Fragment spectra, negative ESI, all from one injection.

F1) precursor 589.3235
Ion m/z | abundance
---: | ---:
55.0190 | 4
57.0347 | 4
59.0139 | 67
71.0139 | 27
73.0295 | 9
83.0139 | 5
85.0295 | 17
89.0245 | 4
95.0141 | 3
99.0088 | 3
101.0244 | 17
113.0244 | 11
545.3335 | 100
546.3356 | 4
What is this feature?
Assigned ions: 545.3335 C28H49O10-, 59.0139 C2H3O2-. C29H49O12-; most likely C29H50O12 as [M-H]-. No structure assigned. Collision energy 27.5.

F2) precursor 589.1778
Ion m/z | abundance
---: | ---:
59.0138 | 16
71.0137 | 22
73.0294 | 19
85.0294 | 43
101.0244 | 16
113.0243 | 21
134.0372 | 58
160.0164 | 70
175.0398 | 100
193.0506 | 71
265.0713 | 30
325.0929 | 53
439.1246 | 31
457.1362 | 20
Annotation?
C25H33O16-; most likely C25H34O16 as [M-H]-. No structure assigned. Likely class: Cinnamic acids and derivatives. Collision energy 27.5.

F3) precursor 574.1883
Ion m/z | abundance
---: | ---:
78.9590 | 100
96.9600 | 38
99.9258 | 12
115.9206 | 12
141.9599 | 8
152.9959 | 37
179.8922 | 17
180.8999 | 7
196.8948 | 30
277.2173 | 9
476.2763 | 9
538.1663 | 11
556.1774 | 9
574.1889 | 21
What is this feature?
Unknown. Collision energy 27.5.

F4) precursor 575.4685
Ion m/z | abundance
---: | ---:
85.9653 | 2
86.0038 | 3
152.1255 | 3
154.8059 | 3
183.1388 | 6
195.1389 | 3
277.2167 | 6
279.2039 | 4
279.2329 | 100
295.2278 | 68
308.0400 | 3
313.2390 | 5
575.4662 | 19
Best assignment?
Fragments: 295.2278 C18H31O3-, 279.2329 C18H31O2-, 277.2167 C18H29O2-. Ion formula C36H63O5-; adduct and structure open. Collision energy 27.5.

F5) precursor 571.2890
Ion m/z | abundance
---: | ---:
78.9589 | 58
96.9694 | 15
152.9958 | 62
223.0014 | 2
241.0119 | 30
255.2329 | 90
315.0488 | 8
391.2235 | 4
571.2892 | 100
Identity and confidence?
Main product ions: 255.2329 C16H31O2-, 152.9958 C3H6O5P-, 78.9589 O3P-. Level 3: LPI 16:0 | C25H49O12P | [M-H]-. Collision energy 27.5.

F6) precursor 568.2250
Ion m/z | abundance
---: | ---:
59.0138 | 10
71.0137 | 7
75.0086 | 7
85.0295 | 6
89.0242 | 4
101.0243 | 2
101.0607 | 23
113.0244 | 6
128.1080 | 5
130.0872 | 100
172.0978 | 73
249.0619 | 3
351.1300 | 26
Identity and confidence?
The ion is best explained as C23H38NO15-. Collision energy 27.5.

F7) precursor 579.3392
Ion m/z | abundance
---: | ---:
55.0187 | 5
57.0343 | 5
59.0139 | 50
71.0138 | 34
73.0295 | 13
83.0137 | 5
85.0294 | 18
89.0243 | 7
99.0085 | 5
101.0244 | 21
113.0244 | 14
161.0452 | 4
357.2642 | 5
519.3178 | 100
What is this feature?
Ion formula C28H51O12-; adduct and structure open. Likely class: Fatty Acyls. Collision energy 27.5.

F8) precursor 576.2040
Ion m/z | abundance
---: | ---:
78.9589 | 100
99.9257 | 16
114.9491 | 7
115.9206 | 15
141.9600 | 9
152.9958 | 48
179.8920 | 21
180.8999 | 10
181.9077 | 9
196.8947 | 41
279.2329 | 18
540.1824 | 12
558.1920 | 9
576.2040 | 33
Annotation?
Unassigned. Collision energy 27.5.

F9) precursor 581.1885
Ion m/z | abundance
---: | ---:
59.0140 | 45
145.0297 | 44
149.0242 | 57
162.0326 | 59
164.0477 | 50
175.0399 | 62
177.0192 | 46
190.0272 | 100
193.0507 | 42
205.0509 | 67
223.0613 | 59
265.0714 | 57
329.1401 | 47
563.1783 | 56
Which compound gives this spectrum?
Main product ions: 563.1783 C27H31O13-, 265.0714 C13H13O6-, 223.0613 C11H11O5-, 205.0509 C11H9O4-, 175.0399 C10H7O3-, 149.0242 C8H5O3-. C27H33O14-; most likely C27H34O14 as [M-H]-. No structure assigned. Collision energy 27.5.

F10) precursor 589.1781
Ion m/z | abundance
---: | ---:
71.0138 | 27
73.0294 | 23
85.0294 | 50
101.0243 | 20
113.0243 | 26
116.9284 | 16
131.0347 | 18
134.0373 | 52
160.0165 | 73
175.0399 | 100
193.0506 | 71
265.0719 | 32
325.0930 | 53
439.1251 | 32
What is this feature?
C25H33O16-; most likely C25H34O16 as [M-H]-. No structure assigned. Likely class: Cinnamic acids and derivatives. Collision energy 27.5.

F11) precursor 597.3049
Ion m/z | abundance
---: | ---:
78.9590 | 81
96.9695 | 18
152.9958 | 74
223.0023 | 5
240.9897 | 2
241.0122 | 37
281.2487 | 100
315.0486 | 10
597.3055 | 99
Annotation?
Fragments are those of a lysophosphatidylinositol. Mass fits LPI 18:1, C27H51O12P, as [M-H]-. Double-bond position and branching are not determined. Collision energy 27.5.

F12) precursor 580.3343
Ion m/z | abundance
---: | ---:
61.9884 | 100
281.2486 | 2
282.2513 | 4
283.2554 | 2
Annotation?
Unknown. Collision energy 27.5.

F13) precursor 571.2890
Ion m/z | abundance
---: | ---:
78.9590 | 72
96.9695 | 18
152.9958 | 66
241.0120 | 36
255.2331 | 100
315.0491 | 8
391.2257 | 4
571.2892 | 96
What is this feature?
Fragments are those of a lysophosphatidylinositol. Mass fits LPI 16:0, C25H49O12P, as [M-H]-. Collision energy 27.5.

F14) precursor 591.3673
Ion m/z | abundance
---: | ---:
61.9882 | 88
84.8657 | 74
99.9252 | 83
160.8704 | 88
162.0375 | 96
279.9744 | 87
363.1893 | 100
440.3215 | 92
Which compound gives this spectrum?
Unknown. Collision energy 27.5.

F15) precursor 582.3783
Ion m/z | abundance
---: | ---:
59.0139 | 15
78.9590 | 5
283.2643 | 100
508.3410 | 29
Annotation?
Losses: C3H6O2 (methyl acetate or propionic acid) to 508.3410. Characteristic ions: 283.2643 fatty acyl carboxylate 18:0, 78.9590 metaphosphate. Lipid LPC 18:0 (C26H54NO7P, [M+CH3COO]-), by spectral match. Branching and the place of the chain on the backbone are not determined. Belongs to lysophosphatidylcholine. Collision energy 27.5.

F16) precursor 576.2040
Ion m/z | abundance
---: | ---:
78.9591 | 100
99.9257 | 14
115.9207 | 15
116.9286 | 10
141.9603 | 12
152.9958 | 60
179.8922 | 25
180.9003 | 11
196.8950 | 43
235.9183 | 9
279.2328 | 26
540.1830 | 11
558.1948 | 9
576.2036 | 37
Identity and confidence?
Unknown. Collision energy 27.5.

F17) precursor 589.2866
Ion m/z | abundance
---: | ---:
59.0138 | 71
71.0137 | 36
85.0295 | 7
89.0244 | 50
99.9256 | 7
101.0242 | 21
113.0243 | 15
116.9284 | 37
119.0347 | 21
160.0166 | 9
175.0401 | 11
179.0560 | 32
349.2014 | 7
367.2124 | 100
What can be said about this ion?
Fragments: 367.2124 C20H31O6-, 59.0138 C2H3O2-. Ion formula C28H45O13-; adduct and structure open. Collision energy 27.5.

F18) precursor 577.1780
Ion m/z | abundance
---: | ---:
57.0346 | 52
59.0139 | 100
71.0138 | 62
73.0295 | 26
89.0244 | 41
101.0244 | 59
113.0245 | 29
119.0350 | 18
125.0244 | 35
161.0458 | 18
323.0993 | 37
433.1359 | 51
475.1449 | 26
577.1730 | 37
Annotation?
Main product ions: 71.0138 C3H3O2-, 59.0139 C2H3O2-. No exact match. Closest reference: 6'-O-beta-D-Glucosylgentiopicroside, C=CC1C2=CCOC(=O)C2=COC1OC1OC(COC2OC(CO)C(O)C(O)C2O)C(O)C(O)C1O ([M+HCOO]- 563.1618), shifted by +14.0157 (+CH2). (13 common, 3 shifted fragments) Ion C24H33O16-, neutral C23H32O14. Treat the relationship as a lead only. Collision energy 27.5.

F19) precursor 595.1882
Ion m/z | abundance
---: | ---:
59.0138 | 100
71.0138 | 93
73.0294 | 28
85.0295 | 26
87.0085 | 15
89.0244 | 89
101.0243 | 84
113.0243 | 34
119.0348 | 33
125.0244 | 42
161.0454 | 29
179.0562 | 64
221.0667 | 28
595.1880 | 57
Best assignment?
Ion formula C24H35O17-; adduct and structure open. Collision energy 27.5.

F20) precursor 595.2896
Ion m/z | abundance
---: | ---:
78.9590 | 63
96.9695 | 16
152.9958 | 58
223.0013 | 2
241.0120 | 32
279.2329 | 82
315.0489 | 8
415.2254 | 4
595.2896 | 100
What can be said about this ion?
Lipid: LPI 18:2 (C27H49O12P, [M-H]-). Double-bond position and branching are not determined. Collision energy 27.5.

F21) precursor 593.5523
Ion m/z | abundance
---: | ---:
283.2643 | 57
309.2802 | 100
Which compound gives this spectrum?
Ion formula C38H73O4-; adduct and structure open. Collision energy 27.5.

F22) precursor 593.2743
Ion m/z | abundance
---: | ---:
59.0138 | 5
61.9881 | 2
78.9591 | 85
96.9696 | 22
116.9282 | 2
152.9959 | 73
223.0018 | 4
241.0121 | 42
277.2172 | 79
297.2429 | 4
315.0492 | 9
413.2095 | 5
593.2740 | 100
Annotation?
Fragments: 315.0492 C9H16O10P-, 277.2172 C18H29O2-, 241.0121 C6H10O8P-, 152.9959 C3H6O5P-, 96.9696 H2O4P-, 78.9591 O3P-. Level 3: LPI 18:3 | C27H47O12P | [M-H]-. Collision energy 27.5.

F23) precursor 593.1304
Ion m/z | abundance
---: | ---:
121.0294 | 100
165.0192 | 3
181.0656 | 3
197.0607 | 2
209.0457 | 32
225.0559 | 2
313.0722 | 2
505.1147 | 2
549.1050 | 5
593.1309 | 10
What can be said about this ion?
Peaks explained: 549.1050 C28H21O12-, 209.0457 C10H9O5-, 121.0294 C7H5O2-. C30H25O13-; most likely C30H26O13 as [M-H]-. No structure assigned. Collision energy 27.5.
Ranked candidates for C30H26O13 [M-H]-: O=C(O)c1ccc(C(=O)OCCOC(=O)c2ccc(C(=O)OCCOC(=O)c3ccc(C(=O)OCCO)cc3)cc2)cc1: 29%; none of these: 71%

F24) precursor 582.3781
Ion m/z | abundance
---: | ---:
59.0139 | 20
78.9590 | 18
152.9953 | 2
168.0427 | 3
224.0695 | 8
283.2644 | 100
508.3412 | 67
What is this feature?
[M+CH3COO]- of LPC 18:0, C26H54NO7P; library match, given at the level the spectrum supports. Branching and the place of the chain on the backbone are not determined. Belongs to lysophosphatidylcholine. Collision energy 27.5.

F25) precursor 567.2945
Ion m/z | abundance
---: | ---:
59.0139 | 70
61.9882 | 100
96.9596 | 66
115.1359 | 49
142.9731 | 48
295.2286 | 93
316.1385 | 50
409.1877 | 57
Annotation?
Not annotated. Collision energy 27.5.

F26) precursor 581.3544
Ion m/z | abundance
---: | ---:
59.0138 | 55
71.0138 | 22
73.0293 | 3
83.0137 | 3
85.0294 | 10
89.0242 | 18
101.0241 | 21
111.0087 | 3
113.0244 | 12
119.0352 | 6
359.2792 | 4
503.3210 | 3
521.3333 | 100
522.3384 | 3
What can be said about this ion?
Ion formula probably C28H53O12-. Collision energy 27.5.

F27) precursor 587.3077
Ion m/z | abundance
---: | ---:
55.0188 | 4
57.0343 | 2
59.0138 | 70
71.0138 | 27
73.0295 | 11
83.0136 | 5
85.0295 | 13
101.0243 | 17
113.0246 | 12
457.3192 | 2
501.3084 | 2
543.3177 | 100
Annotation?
Level 3: related to the [M-H]- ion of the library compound, C=C1C(OC2OC(CO)C(O)C(O)C2O)CC2C(C)(C)C(O)CCC2(C)C1CCC(C)=CCOC(=O)CC(=O)O, with +H2O (+18.0106 Da). 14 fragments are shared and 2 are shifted. Ion formula C29H47O12-. Most simply water added: a hydrated form, or a less dehydrated ion of the same compound, position undetermined. The formula is firmer than the structure. Collision energy 27.5.

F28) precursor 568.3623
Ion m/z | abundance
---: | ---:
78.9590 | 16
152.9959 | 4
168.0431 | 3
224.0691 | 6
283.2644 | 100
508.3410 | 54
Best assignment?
Level 3: LPC 18:0 | C26H54NO7P | [M+HCOO]-. Collision energy 27.5.

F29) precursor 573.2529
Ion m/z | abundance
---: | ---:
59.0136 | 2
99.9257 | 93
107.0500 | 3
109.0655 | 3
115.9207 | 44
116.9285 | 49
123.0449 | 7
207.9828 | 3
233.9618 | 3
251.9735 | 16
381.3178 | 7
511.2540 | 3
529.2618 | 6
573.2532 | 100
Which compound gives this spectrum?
Unknown. Collision energy 27.5.

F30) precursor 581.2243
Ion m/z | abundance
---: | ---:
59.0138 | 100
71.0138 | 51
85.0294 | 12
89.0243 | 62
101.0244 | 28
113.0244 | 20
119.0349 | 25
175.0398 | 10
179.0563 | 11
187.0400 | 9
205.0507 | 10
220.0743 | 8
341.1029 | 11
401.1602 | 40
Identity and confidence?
Fragment formulas: 401.1602 C22H25O7-, 119.0349 C4H7O4-, 101.0244 C4H5O3-, 89.0243 C3H5O3-, 71.0138 C3H3O2-, 59.0138 C2H3O2-. C28H37O13-; most likely C28H38O13 as [M-H]-. No structure assigned. Collision energy 27.5.
Ranked candidates for C28H38O13 [M-H]-: Lyoniresinol 9'-glucoside, COc1cc(C2c3c(cc(OC)c(O)c3OC)CC(CO)C2COC2OC(CO)C(O)C(O)C2O)cc(OC)c1O: 8%; Lyoniresinol 9-glucoside, COc1cc(C2c3c(cc(OC)c(O)c3OC)CC(COC3OC(CO)C(O)C(O)C3O)C2CO)cc(OC)c1O: 3%; COc1cc(CC2COC(c3cc(OC)c(O)c(OC)c3)C2COC2OC(CO)C(O)C(O)C2O)cc(OC)c1O: 3%; none of these: 86%

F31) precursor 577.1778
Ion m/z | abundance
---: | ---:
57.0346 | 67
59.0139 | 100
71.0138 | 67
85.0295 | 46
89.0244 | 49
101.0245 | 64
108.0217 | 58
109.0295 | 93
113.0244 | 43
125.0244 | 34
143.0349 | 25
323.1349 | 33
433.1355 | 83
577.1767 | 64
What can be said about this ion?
C24H33O16-; most likely C24H34O16 as [M-H]-. No structure assigned. Collision energy 27.5.

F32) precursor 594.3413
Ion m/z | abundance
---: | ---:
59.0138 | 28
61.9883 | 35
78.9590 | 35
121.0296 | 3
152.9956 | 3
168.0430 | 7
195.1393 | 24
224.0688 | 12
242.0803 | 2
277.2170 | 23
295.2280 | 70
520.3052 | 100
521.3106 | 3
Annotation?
Ion formula C28H53NO10P-; adduct and structure open. Likely class: Glycerophospholipids. Collision energy 27.5.

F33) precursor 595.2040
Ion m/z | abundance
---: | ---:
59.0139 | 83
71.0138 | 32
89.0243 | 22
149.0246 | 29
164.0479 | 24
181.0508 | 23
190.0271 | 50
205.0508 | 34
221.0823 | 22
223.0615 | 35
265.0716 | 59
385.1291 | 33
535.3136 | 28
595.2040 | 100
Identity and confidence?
Peaks explained: 265.0716 C13H13O6-, 223.0615 C11H11O5-, 205.0508 C11H9O4-, 59.0139 C2H3O2-. C28H35O14-; most likely C28H36O14 as [M-H]-. No structure assigned. Collision energy 27.5.

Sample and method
Source given for the study: Triticum aestivum
Instrument: Q Exactive
Project: Reference metabolome of Triticum aestivum, several tissues, redundant spectra removed
